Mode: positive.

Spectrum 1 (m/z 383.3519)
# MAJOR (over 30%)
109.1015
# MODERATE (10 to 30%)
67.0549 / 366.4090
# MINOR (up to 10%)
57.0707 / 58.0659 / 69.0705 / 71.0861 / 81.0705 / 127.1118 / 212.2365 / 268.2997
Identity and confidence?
C24H47O3+; most likely C24H46O3 as [M+H]+. No structure assigned. Likely class: Fatty Acyls. Eluted at 6.6 min.
Annotated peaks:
- 57.0707 C4H9+
- 67.0549 C5H7+
- 69.0705 C5H9+
- 71.0861 C5H11+
- 81.0705 C6H9+
- 109.1015 C8H13+
- 127.1118 C8H15O+

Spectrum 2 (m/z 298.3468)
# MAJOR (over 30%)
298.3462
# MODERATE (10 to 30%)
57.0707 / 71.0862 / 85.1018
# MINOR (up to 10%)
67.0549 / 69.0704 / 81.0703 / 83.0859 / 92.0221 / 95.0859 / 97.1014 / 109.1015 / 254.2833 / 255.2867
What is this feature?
Ion formula C20H44N+; adduct and structure open. Eluted at 6.8 min.
Annotated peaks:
- 57.0707 C4H9+
- 69.0704 C5H9+
- 71.0862 C5H11+
- 83.0859 C6H11+
- 85.1018 C6H13+
- 97.1014 C7H13+
- 298.3462 precursor

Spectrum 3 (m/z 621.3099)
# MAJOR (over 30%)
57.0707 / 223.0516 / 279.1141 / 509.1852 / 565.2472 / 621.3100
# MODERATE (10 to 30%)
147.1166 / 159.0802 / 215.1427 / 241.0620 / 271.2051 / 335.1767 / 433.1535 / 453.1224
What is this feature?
C33H51O7P2+; most likely C33H50O7P2 as [M+H]+. No structure assigned. Eluted at 6.9 min.
Annotated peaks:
- 57.0707 C4H9+
- 147.1166 C11H15+
- 159.0802 C11H11O+
- 215.1427 C15H19O+
- 223.0516 C11H12O3P+
- 335.1767 C12H33O6P2+
- 509.1852 C25H35O7P2+
- 621.3100 precursor
Possible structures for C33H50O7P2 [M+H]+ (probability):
- CC(C)(C)c1ccc(OP2OCC3(CO2)COP(=O)(Oc2ccc(C(C)(C)C)cc2C(C)(C)C)OC3)c(C(C)(C)C)c1 30%
- CC(C)(C)c1ccc(OP2(=O)OCC3(CO2)COP(=O)(c2ccc(C(C)(C)C)cc2C(C)(C)C)OC3)c(C(C)(C)C)c1 (in silico) 3%
- none of these 67%

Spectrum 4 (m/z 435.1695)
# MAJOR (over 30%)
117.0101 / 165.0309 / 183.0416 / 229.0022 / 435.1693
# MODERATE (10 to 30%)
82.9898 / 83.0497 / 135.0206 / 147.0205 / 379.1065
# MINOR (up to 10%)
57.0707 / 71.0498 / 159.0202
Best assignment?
C19H33O7P2+; most likely C19H32O7P2 as [M+H]+. No structure assigned. Eluted at 7.0 min.
Annotated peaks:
- 57.0707 C4H9+
- 71.0498 C4H7O+
- 82.9898 H4O3P+
- 83.0497 C5H7O+
- 135.0206 C4H8O3P+
- 147.0205 C5H8O3P+
- 159.0202 C6H8O3P+
- 165.0309 C5H10O4P+
- 229.0022 C5H11O6P2+
- 435.1693 precursor
Possible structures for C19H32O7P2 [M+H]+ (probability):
- CC(C)(C)c1ccc(OP2OCC(CO)(COP(O)O)CO2)c(C(C)(C)C)c1 (in silico) 20%
- none of these 80%

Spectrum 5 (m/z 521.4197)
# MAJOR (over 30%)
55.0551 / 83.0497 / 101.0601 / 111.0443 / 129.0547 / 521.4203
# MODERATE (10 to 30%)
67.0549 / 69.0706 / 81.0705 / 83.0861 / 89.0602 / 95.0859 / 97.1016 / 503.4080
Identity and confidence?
The ion is best explained as C32H57O5+. Eluted at 7.3 min.
Annotated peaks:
- 55.0551 C4H7+
- 67.0549 C5H7+
- 69.0706 C5H9+
- 81.0705 C6H9+
- 83.0497 C5H7O+
- 83.0861 C6H11+
- 95.0859 C7H11+
- 97.1016 C7H13+
- 101.0601 C5H9O2+
- 111.0443 C6H7O2+
- 129.0547 C6H9O3+
- 521.4203 precursor

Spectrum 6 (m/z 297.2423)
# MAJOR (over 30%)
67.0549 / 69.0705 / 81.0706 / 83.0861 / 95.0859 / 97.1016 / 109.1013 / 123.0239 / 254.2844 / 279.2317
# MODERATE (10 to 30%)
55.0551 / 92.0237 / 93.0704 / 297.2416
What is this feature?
Ion formula C18H33O3+; adduct and structure open. Eluted at 7.4 min.
Annotated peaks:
- 55.0551 C4H7+
- 67.0549 C5H7+
- 69.0705 C5H9+
- 81.0706 C6H9+
- 83.0861 C6H11+
- 93.0704 C7H9+
- 95.0859 C7H11+
- 97.1016 C7H13+
- 109.1013 C8H13+
- 279.2317 C18H31O2+ (loss of H2O)
- 297.2416 precursor

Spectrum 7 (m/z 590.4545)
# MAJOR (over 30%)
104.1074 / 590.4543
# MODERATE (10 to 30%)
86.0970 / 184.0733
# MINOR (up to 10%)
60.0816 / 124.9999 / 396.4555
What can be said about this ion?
Ion formula C32H65NO6P+; adduct and structure open. Eluted at 7.5 min.
Annotated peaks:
- 60.0816 C3H10N+
- 86.0970 C5H12N+
- 104.1074 C5H14NO+
- 124.9999 C2H6O4P+
- 184.0733 C5H15NO4P+
- 590.4543 precursor

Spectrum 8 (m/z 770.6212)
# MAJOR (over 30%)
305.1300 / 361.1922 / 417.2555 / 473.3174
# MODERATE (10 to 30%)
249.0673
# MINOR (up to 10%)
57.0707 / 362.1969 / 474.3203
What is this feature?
No annotation. Eluted at 7.6 min.

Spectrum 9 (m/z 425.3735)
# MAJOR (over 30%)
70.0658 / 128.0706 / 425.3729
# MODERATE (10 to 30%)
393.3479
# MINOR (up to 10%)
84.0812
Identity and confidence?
C25H49N2O3+; most likely C25H48N2O3 as [M+H]+. No structure assigned. Eluted at 7.9 min.
Annotated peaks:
- 70.0658 C4H8N+
- 84.0812 C5H10N+
- 128.0706 C6H10NO2+
- 393.3479 C24H45N2O2+ (loss of CH4O)
- 425.3729 precursor
Possible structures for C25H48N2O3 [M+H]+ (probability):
- CCCCCCCCCCCCCCCCCCNC(=O)C1CCCN1C(=O)OC (in silico) 16%
- none of these 84%

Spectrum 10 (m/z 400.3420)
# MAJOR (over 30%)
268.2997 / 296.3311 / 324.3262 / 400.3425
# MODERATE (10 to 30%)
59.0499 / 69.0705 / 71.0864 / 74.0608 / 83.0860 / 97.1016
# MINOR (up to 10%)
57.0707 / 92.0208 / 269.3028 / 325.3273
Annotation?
Ion formula C23H46NO4+; adduct and structure open. Eluted at 8.0 min.
Annotated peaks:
- 57.0707 C4H9+
- 59.0499 C3H7O+
- 69.0705 C5H9+
- 71.0864 C5H11+
- 74.0608 C3H8NO+
- 83.0860 C6H11+
- 97.1016 C7H13+
- 296.3311 C20H42N+
- 324.3262 C21H42NO+ (loss of C2H4O3)
- 400.3425 precursor

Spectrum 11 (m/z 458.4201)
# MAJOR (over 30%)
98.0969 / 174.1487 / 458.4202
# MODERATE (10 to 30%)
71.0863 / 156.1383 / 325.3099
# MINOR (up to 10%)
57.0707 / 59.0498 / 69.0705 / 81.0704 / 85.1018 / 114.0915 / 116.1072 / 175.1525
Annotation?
Ion formula C27H56NO4+; adduct and structure open. Eluted at 8.0 min.
Annotated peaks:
- 57.0707 C4H9+
- 59.0498 C3H7O+
- 69.0705 C5H9+
- 71.0863 C5H11+
- 81.0704 C6H9+
- 85.1018 C6H13+
- 98.0969 C6H12N+
- 114.0915 C6H12NO+
- 116.1072 C6H14NO+
- 156.1383 C9H18NO+
- 174.1487 C9H20NO2+
- 458.4202 precursor

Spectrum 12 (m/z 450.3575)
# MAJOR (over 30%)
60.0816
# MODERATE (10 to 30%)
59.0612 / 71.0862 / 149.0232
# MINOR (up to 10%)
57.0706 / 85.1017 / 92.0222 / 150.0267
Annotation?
Ion formula C27H48NO4+; adduct and structure open. Another ion of the same compound would help confirm this. Eluted at 8.1 min.
Annotated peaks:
- 57.0706 C4H9+
- 71.0862 C5H11+
- 85.1017 C6H13+
- 149.0232 C8H5O3+

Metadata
Source: Homo sapiens
MS platform: Q-Exactive MS
Study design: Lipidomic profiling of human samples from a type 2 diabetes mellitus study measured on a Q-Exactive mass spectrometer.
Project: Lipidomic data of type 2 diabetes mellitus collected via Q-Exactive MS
Tags: metabolomics
Repository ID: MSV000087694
